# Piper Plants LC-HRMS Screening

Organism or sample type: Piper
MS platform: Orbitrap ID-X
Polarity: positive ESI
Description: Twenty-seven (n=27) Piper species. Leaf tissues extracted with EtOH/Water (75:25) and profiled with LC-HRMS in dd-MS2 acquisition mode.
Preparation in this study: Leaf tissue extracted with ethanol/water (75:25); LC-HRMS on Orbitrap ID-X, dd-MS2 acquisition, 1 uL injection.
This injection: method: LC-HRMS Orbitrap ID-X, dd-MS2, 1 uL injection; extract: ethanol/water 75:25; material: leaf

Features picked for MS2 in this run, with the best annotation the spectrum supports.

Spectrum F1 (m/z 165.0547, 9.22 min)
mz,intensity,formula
53.0385,136,C4H5+ (loss of C5H4O3)
54.0463,67,
64.0306,64,
66.0462,80,
77.0384,308,C6H5+ (loss of C3H4O3)
79.0541,754,C6H7+ (loss of C3H2O3)
81.0697,139,C6H9+ (loss of C3O3)
92.0255,83,
94.0412,111,C6H6O+•
95.0490,999,C6H7O+ (loss of C3H2O2)
120.0205,107,C7H4O2+•
122.0363,85,
138.0314,74,
165.0548,273,precursor
Assignment: Ion formula C9H9O3+; adduct and structure open.

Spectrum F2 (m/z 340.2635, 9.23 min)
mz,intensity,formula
67.0545,107,C5H7+
69.0701,720,C5H9+
79.0546,64,C6H7+
81.0702,999,C6H9+
84.0811,260,C5H10N+
95.0860,286,C7H11+
96.0813,400,C6H10N+
105.0704,66,C8H9+
109.1017,90,C8H13+
121.0655,794,C8H9O+
135.0449,144,
136.0485,98,
147.1177,65,C11H15+ (loss of C12H19NO)
204.1400,198,
Assignment: Ion C23H34NO+, likely [M+H]+ of C23H33NO; structure open. Likely class: Prenol lipids.
Candidates for C23H33NO [M+H]+, with the chance of each: 0.14 CC(C)=CCCC(C)=CCCC(C)=CC=NCCc1ccc(O)cc1 (in silico); 0.86 not listed

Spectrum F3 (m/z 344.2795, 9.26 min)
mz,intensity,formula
79.0541,81,C6H7+
81.0697,833,C6H9+
93.0697,270,C7H9+
95.0854,233,C7H11+
105.0698,184,C8H9+
107.0854,484,C8H11+
109.1011,274,C8H13+
119.0855,363,C9H11+
121.1011,76,C9H13+
123.1169,187,C9H15+
133.1012,327,C10H13+
135.1169,999,C10H15+
147.1170,197,C11H15+ (loss of C8H23NO4)
203.1803,117,
Assignment: Ion C19H38NO4+, likely [M+NH4]+ of C19H34O4; structure open.

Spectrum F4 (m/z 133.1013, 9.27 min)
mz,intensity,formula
55.0541,72,C4H7+ (loss of C6H6)
79.0540,249,C6H7+ (loss of C4H6)
91.0541,480,C7H7+ (loss of C3H6)
93.0696,66,C7H9+ (loss of C3H4)
95.0490,97,
103.0541,114,C8H7+ (loss of C2H6)
105.0697,999,C8H9+ (loss of C2H4)
115.0540,111,
117.0698,167,C9H9+ (loss of CH4)
117.9594,97,
118.0777,109,C9H10+•
131.0856,59,
133.1011,179,precursor
Assignment: Ion formula C10H13+; adduct and structure open. Likely class: Benzene and substituted derivatives. Possibly an in-source product of F3.

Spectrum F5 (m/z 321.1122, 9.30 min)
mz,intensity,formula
103.0542,52,C8H7+
131.0492,333,C9H7O+ (loss of C11H10O3)
135.0441,325,C8H7O2+ (loss of C12H10O2)
149.0597,999,C9H9O2+ (loss of C11H8O2)
161.0597,978,C10H9O2+ (loss of C10H8O2)
173.0599,256,C11H9O2+ (loss of C9H8O2)
185.0599,75,C12H9O2+ (loss of C8H8O2)
233.0964,73,C17H13O+ (loss of C3H4O3)
263.1069,77,C18H15O2+ (loss of C2H2O2)
291.1021,55,C19H15O3+ (loss of CH2O)
Assignment: Ion formula C20H17O4+; adduct and structure open.

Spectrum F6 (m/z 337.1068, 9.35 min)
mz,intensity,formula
103.0542,121,C8H7+
131.0492,999,C9H7O+
135.0441,845,C8H7O2+
149.0598,518,C9H9O2+ (loss of C11H8O3)
151.0755,262,C9H11O2+ (loss of C11H6O3)
161.0598,801,C10H9O2+ (loss of C10H8O3)
165.0912,591,
173.0599,104,C11H9O2+ (loss of C9H8O3)
177.0913,597,
189.0913,136,C12H13O2+ (loss of C8H4O3)
203.0856,82,C16H11+ (loss of C4H6O5)
231.0808,149,C17H11O+ (loss of C3H6O4)
261.0914,278,C18H13O2+ (loss of C2H4O3)
289.0867,277,C19H13O3+ (loss of CH4O2)
Assignment: Ion formula C20H17O5+; adduct and structure open. Likely class: Furanoid lignans.

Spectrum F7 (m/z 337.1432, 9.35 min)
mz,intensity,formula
103.0541,142,C8H7+
131.0491,999,C9H7O+
135.0440,844,C8H7O2+
149.0597,629,C9H9O2+ (loss of C12H12O2)
151.0754,275,C9H11O2+ (loss of C12H10O2)
161.0596,798,C10H9O2+ (loss of C11H12O2)
165.0910,666,C10H13O2+ (loss of C11H8O2)
173.0598,123,C11H9O2+ (loss of C10H12O2)
177.0910,663,C11H13O2+ (loss of C10H8O2)
185.0597,79,C12H9O2+ (loss of C9H12O2)
189.0909,175,C12H13O2+ (loss of C9H8O2)
231.0804,127,C17H11O+ (loss of C4H10O3)
261.0908,271,C18H13O2+ (loss of C3H8O2)
289.0860,261,C19H13O3+ (loss of C2H8O)
Assignment: Ion formula C21H21O4+; adduct and structure open.

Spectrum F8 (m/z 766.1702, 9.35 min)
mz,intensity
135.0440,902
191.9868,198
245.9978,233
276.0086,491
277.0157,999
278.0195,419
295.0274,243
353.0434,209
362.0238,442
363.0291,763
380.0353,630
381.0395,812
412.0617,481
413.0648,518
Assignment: Unknown.

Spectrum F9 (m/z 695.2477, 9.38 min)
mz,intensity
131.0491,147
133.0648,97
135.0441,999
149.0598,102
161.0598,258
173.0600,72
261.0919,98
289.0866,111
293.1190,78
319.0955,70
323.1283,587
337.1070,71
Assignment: No annotation.

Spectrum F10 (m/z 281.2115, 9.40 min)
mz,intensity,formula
67.0540,194,C5H7+
69.0697,342,C5H9+
79.0540,144,C6H7+
81.0697,999,C6H9+
93.0697,412,C7H9+ (loss of C10H20O3)
95.0853,448,C7H11+ (loss of C10H18O3)
105.0697,217,C8H9+ (loss of C9H20O3)
107.0854,417,C8H11+ (loss of C9H18O3)
109.1010,230,C8H13+ (loss of C9H16O3)
119.0855,201,C9H11+ (loss of C8H18O3)
121.1011,121,C9H13+ (loss of C8H16O3)
123.1167,276,C9H15+ (loss of C8H14O3)
135.1168,213,C10H15+ (loss of C7H14O3)
147.1169,104,C11H15+ (loss of C6H14O3)
Assignment: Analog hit: FA 18:2;O | [M+H-H2O]+ | delta +1.9793 | +O -CH2. Ion formula C17H29O3+. Treat the relationship as a lead only.

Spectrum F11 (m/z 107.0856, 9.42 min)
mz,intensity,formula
65.0384,420,C5H5+ (loss of C3H6)
67.0540,54,C5H7+ (loss of C3H4)
79.0540,185,C6H7+ (loss of C2H4)
91.0540,999,C7H7+ (loss of CH4)
95.0489,99,
105.0697,123,
107.0852,45,precursor
Assignment: Ion formula C8H11+; adduct and structure open. May be an in-source fragment of F10.

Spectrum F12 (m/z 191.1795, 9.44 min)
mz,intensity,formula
55.0542,620,C4H7+ (loss of C10H16)
55.9343,240,
67.0540,464,C5H7+ (loss of C9H16)
69.0697,403,C5H9+ (loss of C9H14)
79.0540,438,C6H7+ (loss of C8H16)
81.0697,620,C6H9+ (loss of C8H14)
91.0540,227,C7H7+ (loss of C7H16)
93.0697,999,C7H9+ (loss of C7H14)
95.0854,827,C7H11+ (loss of C7H12)
107.0854,808,C8H11+ (loss of C6H12)
109.1010,448,C8H13+ (loss of C6H10)
116.9659,179,
121.1011,507,C9H13+ (loss of C5H10)
135.1169,397,C10H15+ (loss of C4H8)
Assignment: Ion formula C14H23+; adduct and structure open.
